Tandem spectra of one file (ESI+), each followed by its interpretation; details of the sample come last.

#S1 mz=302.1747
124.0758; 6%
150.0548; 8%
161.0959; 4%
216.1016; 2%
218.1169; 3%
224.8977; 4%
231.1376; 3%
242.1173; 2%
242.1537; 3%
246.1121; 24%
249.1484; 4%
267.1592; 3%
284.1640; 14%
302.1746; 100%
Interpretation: Ion C18H24NO3+, likely [M+H]+ of C18H23NO3; structure open. Elutes at 3.1 min.
Peaks:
- 124.0758 = C7H10NO+
- 150.0548 = C8H8NO2+
- 161.0959 = C11H13O+
- 216.1016 = C13H14NO2+ loss of C5H10O
- 231.1376 = C15H19O2+ loss of C3H5NO
- 242.1173 = C15H16NO2+ loss of C3H8O
- 242.1537 = C16H20NO+ loss of C2H4O2
- 246.1121 = C14H16NO3+ loss of C4H8
- 249.1484 = C15H21O3+ loss of C3H3N
- 284.1640 = C18H22NO2+ loss of H2O
- 302.1746 = C18H24NO3+ (precursor)

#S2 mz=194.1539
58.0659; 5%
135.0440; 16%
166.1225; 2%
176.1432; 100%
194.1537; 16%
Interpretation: Ion C12H20NO+, likely [M+H]+ of C12H19NO; structure open. Elutes at 3.6 min.
Ranked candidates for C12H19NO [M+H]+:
- Etafedrine, CCN(C)C(C)C(O)c1ccccc1 15%
- 2-(methylamino)-1-(4-propan-2-ylphenyl)ethanol, CNCC(O)c1ccc(C(C)C)cc1 6%
- 2-(butylamino)-1-phenylethanol, CCCCNCC(O)c1ccccc1 3%
- none of these 76%
Peaks:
- 58.0659 = C3H8N+
- 176.1432 = C12H18N+ loss of H2O
- 194.1537 = C12H20NO+ (precursor)

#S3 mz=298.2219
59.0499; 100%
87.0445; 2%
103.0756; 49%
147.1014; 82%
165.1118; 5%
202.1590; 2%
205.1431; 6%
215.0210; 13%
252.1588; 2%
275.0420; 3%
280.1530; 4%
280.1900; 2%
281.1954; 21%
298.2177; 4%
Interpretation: Ion C13H32NO6+, likely [M+NH4]+ of C13H28O6; structure open. Class: Organooxygen compounds. Elutes at 3.8 min.
Peaks:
- 59.0499 = C3H7O+
- 103.0756 = C5H11O2+
- 147.1014 = C7H15O3+
- 165.1118 = C7H17O4+
- 205.1431 = C10H21O4+ loss of C3H11NO2
- 281.1954 = C13H29O6+ loss of NH3

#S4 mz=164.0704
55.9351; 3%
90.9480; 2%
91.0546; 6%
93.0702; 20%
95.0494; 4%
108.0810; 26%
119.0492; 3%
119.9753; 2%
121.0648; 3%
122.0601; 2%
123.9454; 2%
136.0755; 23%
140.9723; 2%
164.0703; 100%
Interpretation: The ion is C9H10NO2+. Elutes at 3.9 min.
Peaks:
- 91.0546 = C7H7+ loss of C2H3NO2
- 93.0702 = C7H9+ loss of C2HNO2
- 95.0494 = C6H7O+ loss of C3H3NO
- 108.0810 = C7H10N+ loss of C2O2
- 119.0492 = C8H7O+ loss of CH3NO
- 121.0648 = C8H9O+ loss of HNCO
- 122.0601 = C7H8NO+ loss of C2H2O
- 136.0755 = C8H10NO+ loss of CO
- 164.0703 = C9H10NO2+ (precursor)

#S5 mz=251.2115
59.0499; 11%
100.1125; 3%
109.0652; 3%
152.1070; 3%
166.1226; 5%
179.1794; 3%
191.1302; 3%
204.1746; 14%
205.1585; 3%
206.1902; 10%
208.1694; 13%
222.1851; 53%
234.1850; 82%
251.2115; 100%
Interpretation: The ion is C15H27N2O+. Elutes at 4.1 min.
Peaks:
- 59.0499 = C3H7O+
- 152.1070 = C9H14NO+ loss of C6H13N
- 166.1226 = C10H16NO+ loss of C5H11N
- 204.1746 = C14H22N+ loss of CH5NO
- 206.1902 = C14H24N+ loss of CH3NO
- 208.1694 = C13H22NO+ loss of C2H5N
- 222.1851 = C14H24NO+ loss of CH3N
- 234.1850 = C15H24NO+ loss of NH3
- 251.2115 = C15H27N2O+ (precursor)

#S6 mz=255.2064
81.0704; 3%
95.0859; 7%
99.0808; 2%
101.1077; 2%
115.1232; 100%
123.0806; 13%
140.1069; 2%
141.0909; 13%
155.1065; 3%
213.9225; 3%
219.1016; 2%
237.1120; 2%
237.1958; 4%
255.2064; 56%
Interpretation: The ion is C14H27N2O2+. Elutes at 4.1 min.
Peaks:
- 95.0859 = C7H11+
- 115.1232 = C6H15N2+
- 123.0806 = C8H11O+
- 141.0909 = C8H13O2+
- 255.2064 = C14H27N2O2+ (precursor)

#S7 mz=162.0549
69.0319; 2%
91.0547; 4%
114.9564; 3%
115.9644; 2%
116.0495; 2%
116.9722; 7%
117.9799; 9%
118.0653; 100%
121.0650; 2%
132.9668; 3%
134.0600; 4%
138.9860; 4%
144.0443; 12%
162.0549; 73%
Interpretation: Best ion formula, uncertain: C9H8NO2+. Elutes at 4.4 min.
Peaks:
- 118.0653 = C8H8N+ loss of CO2
- 134.0600 = C8H8NO+ loss of CO
- 144.0443 = C9H6NO+ loss of H2O
- 162.0549 = C9H8NO2+ (precursor)

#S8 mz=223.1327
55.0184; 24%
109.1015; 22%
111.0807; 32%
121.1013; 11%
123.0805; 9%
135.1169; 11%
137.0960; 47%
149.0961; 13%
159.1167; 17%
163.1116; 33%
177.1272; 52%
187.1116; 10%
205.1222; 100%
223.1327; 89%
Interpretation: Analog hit: 2-(6-hydroxy-6-methyloctyl)-2H-furan-5-one | CCC(C)(O)CCCCCC1C=CC(=O)O1 | [M+H-H2O]+ | delta +13.9793 | +O -H2. That gives C13H19O3+. Probably CH2 oxidized to a carbonyl; the site is not known. Treat the relationship as a lead only. Elutes at 4.4 min.
Peaks:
- 109.1015 = C8H13+
- 111.0807 = C7H11O+
- 121.1013 = C9H13+
- 123.0805 = C8H11O+
- 135.1169 = C10H15+ loss of C3H4O3
- 137.0960 = C9H13O+ loss of C4H6O2
- 149.0961 = C10H13O+ loss of C3H6O2
- 163.1116 = C11H15O+ loss of C2H4O2
- 177.1272 = C12H17O+ loss of CH2O2
- 187.1116 = C13H15O+ loss of 2 H2O
- 205.1222 = C13H17O2+ loss of H2O
- 223.1327 = C13H19O3+ (precursor)

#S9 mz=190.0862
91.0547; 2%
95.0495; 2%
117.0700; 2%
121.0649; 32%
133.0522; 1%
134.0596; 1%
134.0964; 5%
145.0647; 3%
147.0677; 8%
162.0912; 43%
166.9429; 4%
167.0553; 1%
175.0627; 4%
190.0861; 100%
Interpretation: The ion is C11H12NO2+. Elutes at 4.4 min.
Peaks:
- 91.0547 = C7H7+ loss of C4H5NO2
- 95.0495 = C6H7O+ loss of C5H5NO
- 121.0649 = C8H9O+ loss of C3H3NO
- 134.0964 = C9H12N+ loss of C2O2
- 145.0647 = C10H9O+ loss of CH3NO
- 147.0677 = C9H9NO+•
- 162.0912 = C10H12NO+ loss of CO
- 190.0861 = C11H12NO2+ (precursor)

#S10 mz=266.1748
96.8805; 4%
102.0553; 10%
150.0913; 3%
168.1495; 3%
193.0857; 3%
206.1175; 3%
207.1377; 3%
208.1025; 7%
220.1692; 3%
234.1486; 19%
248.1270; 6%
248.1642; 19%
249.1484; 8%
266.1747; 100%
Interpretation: The ion is C15H24NO3+. Elutes at 4.5 min.
Peaks:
- 102.0553 = C4H8NO2+
- 150.0913 = C9H12NO+
- 193.0857 = C11H13O3+ loss of C4H11N
- 206.1175 = C12H16NO2+ loss of C3H8O
- 207.1377 = C13H19O2+ loss of C2H5NO
- 220.1692 = C14H22NO+ loss of CH2O2
- 234.1486 = C14H20NO2+ loss of CH4O
- 248.1642 = C15H22NO2+ loss of H2O
- 249.1484 = C15H21O3+ loss of NH3
- 266.1747 = C15H24NO3+ (precursor)

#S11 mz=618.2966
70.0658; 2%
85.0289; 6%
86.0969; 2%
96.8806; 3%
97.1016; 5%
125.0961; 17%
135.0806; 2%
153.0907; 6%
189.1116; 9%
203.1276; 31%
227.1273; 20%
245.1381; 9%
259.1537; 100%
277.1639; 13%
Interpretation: Ion C25H48NO16+, likely [M+NH4]+ of C25H44O16; structure open. Elutes at 4.5 min.
Peaks:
- 85.0289 = C4H5O2+
- 97.1016 = C7H13+
- 125.0961 = C8H13O+
- 153.0907 = C9H13O2+
- 189.1116 = C9H17O4+
- 203.1276 = C10H19O4+
- 227.1273 = C12H19O4+
- 245.1381 = C12H21O5+
- 259.1537 = C13H23O5+

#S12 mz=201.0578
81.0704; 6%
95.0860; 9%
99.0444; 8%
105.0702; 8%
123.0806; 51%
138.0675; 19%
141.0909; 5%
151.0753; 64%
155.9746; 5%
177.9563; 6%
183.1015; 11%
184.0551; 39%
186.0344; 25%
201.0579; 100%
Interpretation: Ion C9H13O3S+, likely [M+H]+ of C9H12O3S; structure open. Elutes at 4.5 min.
Peaks:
- 81.0704 = C6H9+
- 95.0860 = C7H11+
- 99.0444 = C5H7O2+
- 105.0702 = C8H9+ loss of CH4O3S
- 123.0806 = C8H11O+ loss of CH2O2S
- 138.0675 = C8H10O2+•
- 141.0909 = C8H13O2+ loss of COS
- 151.0753 = C9H11O2+ loss of H2OS
- 184.0551 = C9H12O2S+•
- 186.0344 = C8H10O3S+•
- 201.0579 = C9H13O3S+ (precursor)

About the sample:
Source given for the study: environmental samples
Preparation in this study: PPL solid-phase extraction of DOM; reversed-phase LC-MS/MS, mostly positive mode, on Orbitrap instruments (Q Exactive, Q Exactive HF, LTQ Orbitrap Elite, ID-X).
Method: laboratory 9
Extract: PPL solid-phase extraction
Material: algae extract
Study: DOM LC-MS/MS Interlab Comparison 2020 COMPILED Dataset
